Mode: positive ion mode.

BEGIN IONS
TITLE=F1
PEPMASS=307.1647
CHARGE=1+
69.071 2 C5H9+
70.066 16 C4H8N+
86.097 2 C5H12N+
96.045 21 C5H6NO+
97.066 3 C6H9O+
114.056 10 C5H8NO2+
116.071 32 C5H10NO2+
124.076 2 C7H10NO+
166.123 5 C10H16NO+
178.087 4 C10H12NO2+
197.129 2 C10H17N2O2+
212.129 9 C11H18NO3+ (C5H5NO lost)
247.112 2
289.084 3
289.121 2
289.157 3 C16H21N2O3+ (H2O lost)
290.104 3
307.167 100 C16H23N2O4+ precursor
END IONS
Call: Composition C16H23N2O4+; not identified further. RT = 7.3 min

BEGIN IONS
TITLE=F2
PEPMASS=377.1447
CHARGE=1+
57.034 6 C3H5O+
69.034 7 C4H5O+
70.066 20
81.034 5 C5H5O+
86.097 7
99.045 8 C5H7O2+
218.104 7
243.088 100
263.140 6
359.130 8
360.148 4
377.140 83
END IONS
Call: [M+H]+ of C17H20N4O6. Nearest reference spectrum Riboflavin, Cc1cc2nc3c(=O)[nH]c(=O)nc-3n(CC(O)C(O)C(O)CO)c2cc1C; the fit is partial, so an isomer is as likely. RT = 7.3 min

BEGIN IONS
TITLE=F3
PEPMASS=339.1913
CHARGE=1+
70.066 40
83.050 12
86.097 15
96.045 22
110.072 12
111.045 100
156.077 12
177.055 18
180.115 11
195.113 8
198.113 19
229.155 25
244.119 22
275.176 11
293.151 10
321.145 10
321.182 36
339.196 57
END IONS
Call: Unassigned. RT = 7.3 min

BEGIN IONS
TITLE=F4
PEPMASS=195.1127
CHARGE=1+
70.066 11 C4H8N+
98.061 2 C5H8NO+ (C5H7NO lost)
108.045 3 C6H6NO+ (C4H9NO lost)
135.092 5 C8H11N2+ (C2H4O2 lost)
147.092 7 C9H11N2+ (CH4O2 lost)
149.108 6 C9H13N2+ (CH2O2 lost)
159.092 5 C10H11N2+ (2 H2O lost)
164.094 1
177.055 1
177.103 22 C10H13N2O+ (H2O lost)
178.050 1
178.087 1 C10H12NO2+ (NH3 lost)
195.113 100 C10H15N2O2+ precursor
END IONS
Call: Composition C10H15N2O2+; not identified further. RT = 7.3 min

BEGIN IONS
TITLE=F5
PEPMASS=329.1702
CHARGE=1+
70.066 18 C4H8N+
72.082 15 C4H10N+
86.097 34 C5H12N+
97.029 21 C5H5O2+
141.066 9 C6H9N2O2+
152.071 8 C8H10NO2+
170.082 16 C8H12NO3+
185.129 100 C9H17N2O2+
185.165 23 C10H21N2O+
194.118 12 C11H16NO2+
197.129 9 C10H17N2O2+
212.129 10 C11H18NO3+
229.155 10 C11H21N2O3+
230.159 22
238.087 19
283.167 25 C14H23N2O4+ (CH2O2 lost)
293.150 63 C15H21N2O4+ (2 H2O lost)
311.164 12
END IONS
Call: Composition C15H25N2O6+; not identified further. RT = 7.4 min

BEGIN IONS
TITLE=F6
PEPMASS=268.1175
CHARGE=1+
70.066 7 C4H8N+
86.097 9 C5H12N+
109.077 9
125.048 15 C6H7NO2+•
138.055 15 C7H8NO2+
153.066 7
166.123 11 C10H16NO+
194.085 14
194.118 100 C11H16NO2+ (C2H2O3 lost)
199.108 18
222.076 24 C11H12NO4+ (C2H6O lost)
222.112 8
227.104 8
250.072 69
250.108 13 C13H16NO4+ (H2O lost)
250.143 14
251.143 9
268.120 31 C13H18NO5+ precursor
END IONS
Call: Ion C13H18NO5+, likely [M+H]+ of C13H17NO5; structure open. Likely class: Carboxylic acids and derivatives. RT = 7.4 min

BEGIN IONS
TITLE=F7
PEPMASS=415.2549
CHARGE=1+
70.066 12 C4H8N+
72.082 100 C4H10N+
86.097 15 C5H12N+
116.071 38 C5H10NO2+
183.113 18 C9H15N2O2+
201.124 14 C9H17N2O3+
215.140 12 C10H19N2O3+
282.182 9 C14H24N3O3+
END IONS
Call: Ion C19H35N4O6+, likely [M+H]+ of C19H34N4O6; structure open. RT = 7.4 min.
Ranked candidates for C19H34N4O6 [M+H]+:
- CCC(C)C(N)C(=O)NC(CO)C(=O)NC(C(=O)N1CCCC1C(=O)O)C(C)C (in silico), p=16%
- other, p=84%

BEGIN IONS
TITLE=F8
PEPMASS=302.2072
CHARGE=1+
70.066 12 C4H8N+
72.082 22 C4H10N+
86.097 100 C5H12N+
105.070 6 C8H9+
128.107 7 C7H14NO+
132.102 5 C6H14NO2+
138.092 5 C8H12NO+
143.118 8 C7H15N2O+
144.102 50 C7H14NO2+
148.061 4 C5H10NO4+
157.134 10 C8H17N2O+
158.097 8 C11H12N+
171.114 6 C8H15N2O2+
185.165 35 C10H21N2O+
187.088 4
189.124 13 C8H17N2O3+
213.160 5 C11H21N2O2+ (C3H7NO2 lost)
285.124 11
END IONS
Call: Ion C14H28N3O4+, likely [M+H]+ of C14H27N3O4; structure open. RT = 7.4 min

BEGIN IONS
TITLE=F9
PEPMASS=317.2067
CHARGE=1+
70.066 8 C4H8N+
72.082 4 C4H10N+
81.034 7 C5H5O+
86.097 11 C5H12N+
96.045 5 C5H6NO+
112.113 4 C7H14N+
154.087 6 C8H12NO2+
158.118 100 C8H16NO2+
271.107 5
299.103 12
300.126 5
END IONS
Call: Ion C15H29N2O5+, likely [M+H]+ of C15H28N2O5; structure open. Likely class: Carboxylic acids and derivatives. RT = 7.4 min

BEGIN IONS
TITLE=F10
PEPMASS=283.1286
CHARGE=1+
93.034 15 C6H5O+
96.045 23 C5H6NO+
105.071 10 C8H9+
121.029 8 C7H5O2+
133.065 16 C9H9O+
135.092 8 C8H11N2+
147.092 11 C9H11N2+
165.103 51 C9H13N2O+
170.043 10
173.072 22 C10H9N2O+
174.079 10
177.103 27 C10H13N2O+
183.114 9 C9H15N2O2+
189.055 100 C11H9O3+ (C2H10N2O2 lost)
195.113 24 C10H15N2O2+ (C3H4O3 lost)
237.124 16 C12H17N2O3+ (CH2O2 lost)
265.120 8 C13H17N2O4+ (H2O lost)
283.131 44 C13H19N2O5+ precursor
END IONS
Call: Composition C13H19N2O5+; not identified further. RT = 7.4 min

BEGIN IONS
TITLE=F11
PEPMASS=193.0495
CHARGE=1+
55.019 17 C3H3O+
79.055 11 C6H7+
81.034 22 C5H5O+
91.055 19 C7H7+
93.071 33 C7H9+ (C3O4 lost)
95.050 5 C6H7O+ (C4H2O3 lost)
103.055 57 C8H7+ (C2H2O4 lost)
121.065 100 C8H9O+ (C2O3 lost)
123.044 22
131.049 26 C9H7O+ (CH2O3 lost)
147.044 8 C9H7O2+ (CH2O2 lost)
147.092 6
149.060 25 C9H9O2+ (CO2 lost)
165.055 15 C9H9O3+ (CO lost)
193.050 10 C10H9O4+ precursor
END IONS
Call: Level 3: related to the [M+H-H2O]+ ion of Genipin, COC(=O)C1=COC(O)C2C(CO)=CCC12, with -CH4 (-16.0313 Da). Ion formula C10H9O4+. The link is tentative. RT = 7.4 min

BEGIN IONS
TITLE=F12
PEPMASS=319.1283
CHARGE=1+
70.066 50 C4H8N+
84.045 13 C4H6NO+
86.097 48 C5H12N+
116.071 16 C5H10NO2+
120.081 12 C8H10N+
121.065 11 C8H9O+
126.056 17 C6H8NO2+
144.102 94 C7H14NO2+
149.083 14 C9H11NO+•
158.118 62
255.139 17
257.129 17 C15H17N2O2+ (CH2O3 lost)
259.110 16
273.124 20 C15H17N2O3+ (CH2O2 lost)
283.108 12 C16H15N2O3+ (2 H2O lost)
301.119 91 C16H17N2O4+ (H2O lost)
301.157 16
319.130 100 C16H19N2O5+ precursor
END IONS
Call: Composition C16H19N2O5+; not identified further. RT = 7.4 min

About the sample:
Source given for the study: cereal vinegar sediment (food)
Acquired on: Q Exactive HF-X
Preparation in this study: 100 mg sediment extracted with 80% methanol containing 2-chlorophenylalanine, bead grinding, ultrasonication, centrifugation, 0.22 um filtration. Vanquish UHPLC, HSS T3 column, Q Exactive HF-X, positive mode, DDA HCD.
Material: cereal vinegar sediment
Extract: 80% methanol
Method: positive mode, HSS T3, Q Exactive HF-X
Title: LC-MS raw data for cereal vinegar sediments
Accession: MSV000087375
